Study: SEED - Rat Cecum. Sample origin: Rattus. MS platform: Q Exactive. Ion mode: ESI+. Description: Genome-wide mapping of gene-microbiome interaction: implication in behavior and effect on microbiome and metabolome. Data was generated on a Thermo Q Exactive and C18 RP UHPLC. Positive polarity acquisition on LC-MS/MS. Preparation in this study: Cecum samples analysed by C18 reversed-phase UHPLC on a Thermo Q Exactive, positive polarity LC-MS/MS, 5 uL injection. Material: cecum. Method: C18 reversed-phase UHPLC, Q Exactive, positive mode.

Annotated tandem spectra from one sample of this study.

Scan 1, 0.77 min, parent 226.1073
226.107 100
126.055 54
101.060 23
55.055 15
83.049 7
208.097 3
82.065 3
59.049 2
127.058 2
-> Ion formula probably C11H16NO4+.
Peak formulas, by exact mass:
- 55.055 C4H7+
- 82.065 C5H8N+
- 83.049 C5H7O+
- 101.060 C5H9O2+
- 126.055 C6H8NO2+
- 208.097 C11H14NO3+ (loss of H2O)
- 226.107 C11H16NO4+ (precursor)
Chance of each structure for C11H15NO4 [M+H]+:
- 5-(3-hydroxy-2-methyl-4-oxo-1-pyridinyl)pentanoic acid, Cc1c(O)c(=O)ccn1CCCCC(=O)O 0.35
- other 0.65

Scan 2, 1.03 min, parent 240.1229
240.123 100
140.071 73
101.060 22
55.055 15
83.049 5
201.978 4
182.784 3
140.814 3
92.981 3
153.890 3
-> Composition C12H18NO4+; not identified further.
Peak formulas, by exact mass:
- 55.055 C4H7+
- 83.049 C5H7O+
- 101.060 C5H9O2+
- 140.071 C7H10NO2+
- 240.123 C12H18NO4+ (precursor)
Chance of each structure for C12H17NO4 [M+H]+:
- CCc1c(O)c(=O)ccn1CCCCC(=O)O (in silico) 0.17
- other 0.83

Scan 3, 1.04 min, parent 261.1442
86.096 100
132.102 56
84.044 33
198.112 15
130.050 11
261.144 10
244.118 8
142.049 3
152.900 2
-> [M+H]+, C11H20N2O5, CC(C)CC(NC(=O)CCC(N)C(=O)O)C(=O)O, gamma-Glutamylleucine [level 2] Regioisomers cannot be ruled out by MS2.
Peak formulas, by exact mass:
- 84.044 C4H6NO+
- 86.096 C5H12N+
- 130.050 C5H8NO3+
- 132.102 C6H14NO2+
- 142.049 C6H8NO3+
- 198.112 C10H16NO3+ (loss of CH5NO2)
- 244.118 C11H18NO5+ (loss of NH3)
- 261.144 C11H21N2O5+ (precursor)

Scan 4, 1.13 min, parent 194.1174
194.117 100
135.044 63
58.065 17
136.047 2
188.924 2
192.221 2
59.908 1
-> Composition C11H16NO2+; not identified further.
Peak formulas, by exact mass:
- 58.065 C3H8N+
- 135.044 C8H7O2+ (loss of C3H9N)
- 194.117 C11H16NO2+ (precursor)
Chance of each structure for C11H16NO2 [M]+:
- (4-carboxyphenyl)methyl-trimethylazanium, C[N+](C)(C)Cc1ccc(C(=O)O)cc1 0.15
- C[N+](C)(C)CC(=O)c1ccc(O)cc1 (in silico) 0.07
- other 0.78

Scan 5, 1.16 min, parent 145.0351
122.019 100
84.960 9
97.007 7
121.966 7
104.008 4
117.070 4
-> No confident match or formula.

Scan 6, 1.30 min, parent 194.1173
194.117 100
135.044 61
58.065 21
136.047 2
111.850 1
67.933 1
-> Likely formula C11H15NO2 ([M+H]+, ion C11H16NO2+).
Peak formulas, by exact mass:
- 58.065 C3H8N+
- 135.044 C8H7O2+ (loss of C3H9N)
- 194.117 C11H16NO2+ (precursor)
Chance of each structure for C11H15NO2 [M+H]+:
- 1,3-Benzodioxolylbutanamine, CCC(N)Cc1ccc2c(c1)OCO2 0.20
- 3-[[ethyl(methyl)amino]methyl]benzoic acid, CCN(C)Cc1cccc(C(=O)O)c1 0.05
- other 0.75

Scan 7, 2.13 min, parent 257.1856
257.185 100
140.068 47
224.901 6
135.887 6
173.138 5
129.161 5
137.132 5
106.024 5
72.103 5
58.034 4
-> No annotation.

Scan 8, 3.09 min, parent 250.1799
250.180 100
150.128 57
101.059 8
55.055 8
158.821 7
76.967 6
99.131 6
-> Composition C15H24NO2+; not identified further.
Peak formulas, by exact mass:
- 55.055 C4H7+
- 101.059 C5H9O2+
- 150.128 C10H16N+
- 250.180 C15H24NO2+ (precursor)

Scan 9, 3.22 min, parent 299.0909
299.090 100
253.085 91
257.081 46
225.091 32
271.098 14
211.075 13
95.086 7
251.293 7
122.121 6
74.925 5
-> Composition C17H15O5+; not identified further.
Peak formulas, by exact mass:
- 211.075 C14H11O2+ (loss of C3H4O3)
- 225.091 C15H13O2+ (loss of C2H2O3)
- 253.085 C16H13O3+ (loss of CH2O2)
- 257.081 C15H13O4+ (loss of C2H2O)
- 299.090 C17H15O5+ (precursor)

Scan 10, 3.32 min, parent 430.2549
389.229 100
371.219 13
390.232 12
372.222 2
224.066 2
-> Not annotated.

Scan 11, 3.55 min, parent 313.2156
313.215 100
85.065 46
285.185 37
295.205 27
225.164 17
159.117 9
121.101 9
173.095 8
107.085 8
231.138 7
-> Composition C21H29O2+; not identified further. Likely class: Steroids and steroid derivatives.
Peak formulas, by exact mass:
- 85.065 C5H9O+
- 107.085 C8H11+
- 121.101 C9H13+
- 159.117 C12H15+
- 173.095 C12H13O+
- 225.164 C17H21+ (loss of C4H8O2)
- 231.138 C15H19O2+ (loss of C6H10)
- 285.185 C19H25O2+ (loss of C2H4)
- 295.205 C21H27O+ (loss of H2O)
- 313.215 C21H29O2+ (precursor)

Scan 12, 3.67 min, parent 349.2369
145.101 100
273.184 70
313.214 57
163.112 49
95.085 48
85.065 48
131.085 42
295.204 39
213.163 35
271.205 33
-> Likely formula C21H32O4 ([M+H]+, ion C21H33O4+).
Peak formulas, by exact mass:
- 85.065 C5H9O+
- 95.085 C7H11+
- 131.085 C10H11+
- 145.101 C11H13+
- 163.112 C11H15O+
- 213.163 C16H21+
- 271.205 C19H27O+ (loss of C2H6O3)
- 295.204 C21H27O+ (loss of 3 H2O)
Chance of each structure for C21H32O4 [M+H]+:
- CC(=O)C1CCC2(O)C1(C)CCC1C34CCC(O)CC3CCC12OC4 0.06
- CC(=O)C1(O)CCC2C3CCC4CC(O)CCC4(C)C3C(=O)CC21C 0.05
- Alfadolone, CC12CC(=O)C3C(CCC4CC(O)CCC43C)C1CCC2C(=O)CO 0.04
- CC(=O)C1CCC2C3CCC4CC(O)C(O)CC4(C)C3C(=O)CC12C 0.03
- other 0.82
